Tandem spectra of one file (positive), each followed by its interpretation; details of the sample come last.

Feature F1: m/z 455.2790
strong (>30%): 195.1020 [C11H15O3+] 285.1854 [C19H25O2+] 455.2790 [C28H39O5+ precursor] 267.1745 [C19H23O+]
medium (5-30%): 149.0968 [C10H13O+] 437.2709 [C28H37O4+ (H2O lost)] 241.1591 [C17H21O+] 239.1434 [C17H19O+] 153.0912 [C9H13O2+] 125.0966 [C8H13O+]
ID: Composition C28H39O5+; not identified further. Likely class: Steroids and steroid derivatives. Confidence 1.00. Retention time: 4.4 min.

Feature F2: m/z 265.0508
strong (>30%): 221.0610 [C10H14NaO2S+ (CO2 lost)]
medium (5-30%): 265.0518 [C11H14NaO4S+ precursor] 224.1011 163.0507
weak (<5%): 219.1131 247.0850 181.0605 177.0660 124.0783 252.8875
ID: Likely formula C11H14O4S ([M+Na]+, ion C11H14NaO4S+). Another ion of the same compound would help confirm this. Confidence 0.92. Retention time: 2.9 min.

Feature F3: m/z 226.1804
strong (>30%): 226.1804 [C13H24NO2+ precursor] 180.1748 [C12H22N+ (CH2O2 lost)] 163.1482 [C12H19+ (CH5NO2 lost)]
medium (5-30%): 162.0075 81.0701 [C6H9+] 83.0857 [C6H11+] 95.0856 [C7H11+] 84.9599 107.0856 [C8H11+] 121.1012 [C9H13+]
ID: Composition C13H24NO2+; not identified further. Confidence 1.00. Retention time: 3.7 min.
Chance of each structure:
13-amino-13-oxotridecanoic acid, NC(=O)CCCCCCCCCCCC(=O)O as [M+H-H2O]+ (in silico): 0.07
12-cyanododecanoic acid, N#CCCCCCCCCCCCC(=O)O as [M+H]+: 0.04
other: 0.89

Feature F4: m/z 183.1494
strong (>30%): 156.1385 [C9H18NO+ (HCN lost)] 100.0758 [C5H10NO+ (C5H9N lost)] 113.9638
medium (5-30%): 131.9744 183.1489 [C10H19N2O+ precursor] 159.9693 85.0650 [C5H9O+ (C5H10N2 lost)] 83.0494 [C5H7O+] 141.9587
weak (<5%): 90.9477
ID: Likely formula C10H18N2O ([M+H]+, ion C10H19N2O+). Confidence 0.95. Retention time: 2.9 min.

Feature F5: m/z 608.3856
strong (>30%): 89.0599 [C4H9O2+] 133.0860 [C6H13O3+]
medium (5-30%): 177.1125 [C8H17O4+] 87.0442 [C4H7O2+] 591.3576
weak (<5%): 131.0701 221.1387 [C10H21O5+] 608.3885 [C26H58NO14+ precursor] 175.0967 107.0705
ID: C26H54O14, [M+NH4]+: HO-PEG13-OH or an isomer (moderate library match). OCCOCCOCCOCCOCCOCCOCCOCCOCCOCCOCCOCCOCCO. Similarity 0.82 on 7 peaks. Retention time: 2.5 min.

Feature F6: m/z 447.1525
strong (>30%): 228.0633 [C10H12O6+•] 447.1527 [C25H23N2O6+ precursor] 402.1317 [C24H20NO5+ (CH3NO lost)]
medium (5-30%): 385.1526 155.0468
weak (<5%): 429.1425 86.0967 388.7680 224.0674 197.0572
ID: Composition C25H23N2O6+; not identified further. May be an in-source fragment. Confidence 0.96. Retention time: 2.7 min.

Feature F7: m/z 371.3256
strong (>30%): 84.0810 [C5H10N+] 371.3261 [C21H43N2O3+ precursor]
medium (5-30%): 308.2959 [C20H38NO+ (CH5NO2 lost)] 130.0865 [C6H12NO2+] 268.2641 [C17H34NO+] 147.1131 [C6H15N2O2+]
weak (<5%): 129.1025 [C6H13N2O+] 91.9028 271.2794 120.0660
ID: Composition C21H43N2O3+; not identified further. Likely class: Carboxylic acids and derivatives. Confidence 1.00. Retention time: 4.9 min.

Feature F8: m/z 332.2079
strong (>30%): 130.0499 [C5H8NO3+] 148.0605 [C5H10NO4+] 149.0599 [C9H9O2+] 102.0550 [C4H8NO2+] 84.0446 [C4H6NO+]
medium (5-30%): 106.0499 [C3H8NO3+] 149.1326 [C11H17+] 314.1966 [C16H28NO5+ (H2O lost)] 209.1542 [C13H21O2+] 81.0701 [C6H9+]
ID: Likely formula C16H29NO6 ([M+H]+, ion C16H30NO6+). Likely class: Carboxylic acids and derivatives. Confidence 0.99. Retention time: 3.8 min.
Chance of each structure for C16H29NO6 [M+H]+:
3-hydroxyundecanoyl glutamic acid, CCCCCCCCC(O)CC(=O)NC(CCC(=O)O)C(=O)O (in silico): 0.12
other: 0.88

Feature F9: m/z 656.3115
strong (>30%): 565.2119 [C32H28FN5O4+•] 621.2750 [C34H34FN8O3+ (H2O + NH3 lost)] 509.1490 [C28H20FN5O4+•]
medium (5-30%): 337.0242 453.0882 [C24H12FN5O4+•] 393.0854 131.0857 [C10H11+] 377.0559 639.2838 [C34H36FN8O4+ (NH3 lost)] 83.0494 [C5H7O+]
ID: Ion C34H39FN9O4+; neutral C34H38FN9O4, RDBE 20; structure open. Retention time: 5.3 min.

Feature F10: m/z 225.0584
strong (>30%): 225.0583 [C11H13O3S+ precursor] 193.0319 [C10H9O2S+ (CH4O lost)]
medium (5-30%): 211.0425 [C10H11O3S+ (CH2 lost)] 191.0704 [C11H11O3+ (H2S lost)] 91.0179
weak (<5%): 192.0780 183.0116 165.0369 197.0630 151.0387
ID: Tentative composition C11H13O3S+. Confidence 0.73. Retention time: 2.9 min.

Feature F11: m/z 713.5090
strong (>30%): 86.0966 [C5H12N+] 370.2591 [C20H36NO5+] 199.1808 [C11H23N2O+] 227.1758 [C12H23N2O2+] 102.0550 [C4H8NO2+] 524.4780 [C31H62N3O3+] 483.3449 [C26H47N2O6+]
medium (5-30%): 240.2315 [C15H30NO+] 231.1701 [C11H23N2O3+] 344.2554 [C17H34N3O4+]
ID: Likely formula C37H68N4O9 ([M+H]+, ion C37H69N4O9+). Likely class: Carboxylic acids and derivatives. Confidence 0.97. Retention time: 5.4 min.
Chance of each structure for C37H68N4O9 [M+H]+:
Gageotetrin C, CCC(C)CC(C)CCCCC(O)CC(=O)NC(CCC(=O)O)C(=O)NC(CC(C)C)C(=O)NC(CC(C)C)C(=O)NC(CC(C)C)C(=O)O: 0.06
CCC(C)CC(C)CCCCCC(O)CC(=O)NC(CCC(=O)O)C(=O)NC(CC(C)C)C(=O)NC(CC(C)C)C(=O)NC(C(=O)O)C(C)C (in silico): 0.04
CCC(C)CCCCCCCCC(O)CC(=O)NC(CCC(=O)O)C(=O)NC(CC(C)C)C(=O)NC(CC(C)C)C(=O)NC(C(=O)O)C(C)C (in silico): 0.03
other: 0.87

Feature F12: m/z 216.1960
strong (>30%): 163.1482 [C12H19+ (2 H2O + NH3 lost)] 181.1588 [C12H21O+ (H2O + NH3 lost)] 83.0857 [C6H11+] 107.0857 [C8H11+] 97.1012 [C7H13+]
medium (5-30%): 81.0701 [C6H9+] 121.1013 [C9H13+ (C3H13NO2 lost)] 198.1853 [C12H24NO+ (H2O lost)] 95.0857 [C7H11+] 97.0650 [C6H9O+]
ID: Composition C12H26NO2+; not identified further. Confidence 1.00. Retention time: 3.4 min.

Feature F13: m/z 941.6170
strong (>30%): 370.2591 86.0966 [C5H12N+] 483.3433 596.4265 227.1757 [C12H23N2O2+] 572.3662 102.0551 [C4H8NO2+] 199.1805 [C11H23N2O+]
medium (5-30%): 240.2323 [C15H30NO+] 342.2649
ID: Likely formula C47H84N6O13 ([M+H]+, ion C47H85N6O13+). Confidence 0.91. Retention time: 5.4 min.

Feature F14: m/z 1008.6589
strong (>30%): 86.0966 [C5H12N+]
medium (5-30%): 201.1234 [C9H17N2O3+] 84.0446 [C4H6NO+] 185.1650 [C10H21N2O+] 199.1806 [C11H23N2O+] 213.1597 [C11H21N2O2+] 102.0550 [C4H8NO2+] 328.1873 227.1757 [C12H23N2O2+] 338.2329
ID: Level 3: C51H89N7O13 | [M+H]+ | Surfactin A or isomer | CC(C)CCCCCCCC1CC(=O)NC(CCC(=O)O)C(=O)NC(CC(C)C)C(=O)NC(CC(C)C)C(=O)NC(C(C)C)C(=O)NC(CC(=O)O)C(=O)NC(CC(C)C)C(=O)NC(CC(C)C)C(=O)O1. Belongs to Organic acids and derivatives / Peptidomimetics. Retention time: 5.6 min.

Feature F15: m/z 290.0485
strong (>30%): 244.0429 [C13H10NO2S+ (CH2O2 lost)] 290.0483 [C14H12NO4S+ precursor]
medium (5-30%): 216.0116 [C11H6NO2S+ (C3H6O2 lost)] 227.0159 [C13H7O2S+ (CH5NO2 lost)]
weak (<5%): 210.0548 160.0397
ID: Likely formula C14H11NO4S ([M+H]+, ion C14H12NO4S+). Confidence 0.87. Retention time: 3.8 min.

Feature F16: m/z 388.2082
strong (>30%): 128.1071 [C7H14NO+] 114.0915 [C6H12NO+] 86.0967 [C5H12N+]
medium (5-30%): 271.1303 [C12H19N2O5+] 257.1138 [C11H17N2O5+] 229.1183 [C10H17N2O4+] 243.1347 [C11H19N2O4+] 253.1193 [C12H17N2O4+] 201.1235 [C9H17N2O3+] 100.1120 [C6H14N+]
ID: Likely formula C17H29N3O7 ([M+H]+, ion C17H30N3O7+). Confidence 0.96. Retention time: 2.5 min.

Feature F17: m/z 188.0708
strong (>30%): 118.0652 [C8H8N+ (C3H2O2 lost)] 86.0966
medium (5-30%): 143.1180 188.0708 [C11H10NO2+ precursor] 146.0599 [C9H8NO+ (C2H2O lost)] 111.0804
weak (<5%): 132.1021 125.0963 91.0543 160.0760
ID: Composition C11H10NO2+; not identified further. Confidence 0.98. Retention time: 2.4 min.

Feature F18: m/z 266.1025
strong (>30%): 118.0652 [C8H8N+]
medium (5-30%): 188.0707 [C11H10NO2+ (C2H6O3 lost)] 164.0708 [C9H10NO2+] 144.0809 [C10H10N+] 120.0809 [C8H10N+] 182.0499 206.0811 [C11H12NO3+ (C2H4O2 lost)] 248.0967
weak (<5%): 91.0541 [C7H7+] 146.0599 [C9H8NO+]
ID: Likely formula C13H15NO5 ([M+H]+, ion C13H16NO5+). Likely class: Carboxylic acids and derivatives. Confidence 0.98. Retention time: 2.5 min.
Chance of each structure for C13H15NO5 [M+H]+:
CC(=O)NC(C(=O)O)C(OC(C)=O)c1ccccc1 (in silico): 0.11
other: 0.89

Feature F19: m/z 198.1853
strong (>30%): 91.0543 [C7H7+]
medium (5-30%): 198.1853 [C12H24NO+ precursor] 163.1480 [C12H19+ (H2O + NH3 lost)] 181.1594 [C12H21O+ (NH3 lost)] 83.0858 [C6H11+] 174.9851 126.9557 81.0701 [C6H9+] 133.9683 111.0803 [C7H11O+ (C5H13N lost)]
ID: Composition C12H24NO+; not identified further. Confidence 0.99. Retention time: 3.7 min.

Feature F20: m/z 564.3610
strong (>30%): 89.0598 [C4H9O2+ (*CCOCCO)] 133.0860 [C6H13O3+ (*CCOCCOCCO)]
medium (5-30%): 177.1124 [C8H17O4+ (*CCOCCOCCOCCO)] 87.0442 [C4H7O2+] 547.3323 [C24H51O13+ (NH3 lost)]
weak (<5%): 221.1377 [C10H21O5+ (*CCOCCOCCOCCOCCO)] 131.0705 [C6H11O3+] 175.0965 [C8H15O4+]
ID: Level 2: dodecaethylene glycol | C24H50O13 | [M+NH4]+ | C(COCCO)OCCOCCOCCOCCOCCOCCOCCOCCOCCOCCO. Belongs to Organic oxygen compounds / Organooxygen compounds. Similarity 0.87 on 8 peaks. Retention time: 2.4 min.

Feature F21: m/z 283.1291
strong (>30%): 118.0652 [C8H8N+] 206.0814 [C11H12NO3+ (C2H7NO2 lost)] 188.0707 [C11H10NO2+ (C2H9NO3 lost)] 164.0708 [C9H10NO2+]
medium (5-30%): 120.0808 [C8H10N+] 146.0603 [C9H8NO+]
weak (<5%): 162.0917 160.0758 91.0544
ID: Likely formula C13H15NO5 ([M+NH4]+, ion C13H19N2O5+). Likely class: Carboxylic acids and derivatives. Confidence 0.90. Retention time: 2.5 min.
Chance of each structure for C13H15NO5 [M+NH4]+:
CC(=O)NC(C(=O)O)C(OC(C)=O)c1ccccc1 (in silico): 0.17
other: 0.83

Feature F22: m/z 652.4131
strong (>30%): 89.0598 [C4H9O2+] 133.0860 [C6H13O3+]
medium (5-30%): 87.0443 [C4H7O2+] 177.1119 [C8H17O4+]
weak (<5%): 635.3881 [C28H59O15+ (NH3 lost)] 314.1715 131.0700 [C6H11O3+] 117.0906 [C6H13O2+] 285.9907 175.0965 [C8H15O4+]
ID: [M+NH4]+ of C28H58O15. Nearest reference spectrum HO-PEG14-OH, OCCOCCOCCOCCOCCOCCOCCOCCOCCOCCOCCOCCOCCOCCO; the fit is partial, so an isomer is as likely. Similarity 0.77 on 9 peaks. Retention time: 2.5 min.

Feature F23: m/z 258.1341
strong (>30%): 104.0343 [C3H6NO3+] 95.0856 [C7H11+] 258.1340 [C12H20NO5+ precursor] 137.0961 [C9H13O+] 109.1013 [C8H13+] 198.1126 [C10H16NO3+ (C2H4O2 lost)]
medium (5-30%): 93.0699 [C7H9+] 240.1234 [C12H18NO4+ (H2O lost)] 91.0544 [C7H7+] 241.2358
ID: Likely formula C12H19NO5 ([M+H]+, ion C12H20NO5+). Likely class: Carboxylic acids and derivatives. Confidence 0.86. Retention time: 2.4 min.

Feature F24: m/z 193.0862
strong (>30%): 175.0755 [C11H11O2+ (H2O lost)] 193.0860 [C11H13O3+ precursor]
medium (5-30%): 147.0805 [C10H11O+ (CH2O2 lost)]
weak (<5%): 91.0544 [C7H7+]
ID: Likely formula C11H12O3 ([M+H]+, ion C11H13O3+). Confidence 0.99. Retention time: 2.9 min.
Chance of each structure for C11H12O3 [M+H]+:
5-Methylmellein, Cc1ccc(O)c2c1CC(C)OC2=O: 0.13
8-methoxy-3-methyl-3,4-dihydro-1H-2-benzopyran-1-one, COc1cccc2c1C(=O)OC(C)C2: 0.13
8-hydroxy-3,7-dimethyl-3,4-dihydroisochromen-1-one, Cc1ccc2c(c1O)C(=O)OC(C)C2: 0.05
8-hydroxy-3,6-dimethyl-3,4-dihydroisochromen-1-one, Cc1cc(O)c2c(c1)CC(C)OC2=O: 0.05
other: 0.64

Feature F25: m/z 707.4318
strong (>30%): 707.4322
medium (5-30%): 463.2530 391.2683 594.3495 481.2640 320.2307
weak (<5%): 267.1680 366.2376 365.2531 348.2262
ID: Likely formula C33H60N6O9 ([M+Na]+, ion C33H60N6NaO9+). Confidence 0.97. Retention time: 4.5 min.

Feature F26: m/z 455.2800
strong (>30%): 257.1539 [C17H21O2+]
medium (5-30%): 197.1322 [C15H17+] 255.1383 [C17H19O2+] 227.1439 [C16H19O+] 239.1436 [C17H19O+] 419.2574 [C28H35O3+ (2 H2O lost)] 195.1015 [C11H15O3+] 237.1283 [C17H17O+] 199.1118 [C14H15O+] 109.1014 [C8H13+]
ID: Tentative composition C28H39O5+. Confidence 0.76. Retention time: 3.7 min.

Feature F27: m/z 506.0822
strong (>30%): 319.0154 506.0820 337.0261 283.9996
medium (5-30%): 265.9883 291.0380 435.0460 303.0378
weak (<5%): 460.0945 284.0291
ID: No confident match or formula. Retention time: 3.0 min.

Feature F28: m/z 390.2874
strong (>30%): 120.0656 [C4H10NO3+] 102.0551 [C4H8NO2+]
medium (5-30%): 354.2646 148.0605 [C5H10NO4+] 130.0498 [C5H8NO3+] 106.0498 336.2540
weak (<5%): 81.0701 [C6H9+] 95.0857 [C7H11+] 84.0446 [C4H6NO+]
ID: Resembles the [M+H]+ spectrum of Thr-C15:0 (CCCCCCCCCCCCCCC(=O)NC(C(=O)O)C(C)O, m/z 344.2795); the precursor differs by +CH2O2. That gives C20H39NO6 ([M+H]+). The scaffold is a hypothesis. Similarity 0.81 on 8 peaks. Retention time: 3.4 min.

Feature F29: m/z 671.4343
strong (>30%): 86.0966 [C5H12N+] 201.1234 [C9H17N2O3+] 227.1757 [C12H23N2O2+] 199.1805 [C11H23N2O+] 671.4338 [C32H59N6O9+ precursor] 213.1600 [C11H21N2O2+] 328.1878 [C15H26N3O5+] 185.1652 [C10H21N2O+]
medium (5-30%): 229.1182 [C10H17N2O4+] 441.2699
ID: Likely formula C32H58N6O9 ([M+H]+, ion C32H59N6O9+). Likely class: Polypeptides. Confidence 0.99. Retention time: 4.2 min.

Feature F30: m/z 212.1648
strong (>30%): 97.0649 [C6H9O+] 212.1649 [C12H22NO2+ precursor] 195.1379 [C12H19O2+ (NH3 lost)]
medium (5-30%): 109.1012 [C8H13+] 88.9529 147.9900 177.1279 [C12H17O+ (H2O + NH3 lost)] 87.0442 [C4H7O2+] 149.1326 [C11H17+ (CH5NO2 lost)] 95.0859 [C7H11+]
ID: Composition C12H22NO2+; not identified further. Confidence 0.99. Retention time: 2.4 min.

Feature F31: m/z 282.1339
strong (>30%): 236.1284 [C13H18NO3+ (CH2O2 lost)] 254.1389 [C13H20NO4+ (CO lost)] 208.1336 [C12H18NO2+ (C2H2O3 lost)] 194.1180 [C11H16NO2+ (C3H4O3 lost)] 190.1230 [C12H16NO+ (C2H4O4 lost)] 138.0550 [C7H8NO2+]
medium (5-30%): 152.0710 [C8H10NO2+] 224.1288 [C12H18NO3+ (C2H2O2 lost)] 134.0602 [C8H8NO+] 178.1230 [C11H16NO+]
ID: Likely formula C14H19NO5 ([M+H]+, ion C14H20NO5+). Likely class: Carboxylic acids and derivatives. Confidence 0.97. Retention time: 2.3 min.

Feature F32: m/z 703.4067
strong (>30%): 217.1373 [C10H21N2OS+] 245.1323 86.0967 [C5H12N+] 201.1233 [C9H17N2O3+] 703.4059 [C32H59N6O9S+ precursor] 172.1155 [C9H18NS+]
medium (5-30%): 104.0531 [C4H10NS+] 459.2264 328.1880 [C15H26N3O5+] 229.1182 [C10H17N2O4+]
ID: Likely formula C32H58N6O9S ([M+H]+, ion C32H59N6O9S+). Likely class: Carboxylic acids and derivatives. Confidence 0.99. Retention time: 4.3 min.

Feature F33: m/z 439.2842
strong (>30%): 439.2845 [C28H39O4+ precursor] 125.0962 [C8H13O+] 153.0912 [C9H13O2+] 269.1902 [C19H25O+] 111.0806 [C7H11O+] 211.1483 [C16H19+]
medium (5-30%): 107.0856 [C8H11+] 109.1014 [C8H13+] 421.2737 [C28H37O3+ (H2O lost)] 121.1013 [C9H13+]
ID: Likely formula C28H38O4 ([M+H]+, ion C28H39O4+). Likely class: Steroids and steroid derivatives. Confidence 0.72. Retention time: 5.0 min.
Chance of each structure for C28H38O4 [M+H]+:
20beta-Hydroxy-1-oxo-(22R)-witha-2,5,24-trienolide, CC1=C(C)C(=O)OC(C(C)(O)C2CCC3C4CC=C5CC=CC(=O)C5(C)C4CCC32C)C1: 0.25
other: 0.75

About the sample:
Organism: Bacillus subtilis
MS platform: Q Exactive
Dataset: Bacillus-Fungus interaction IV
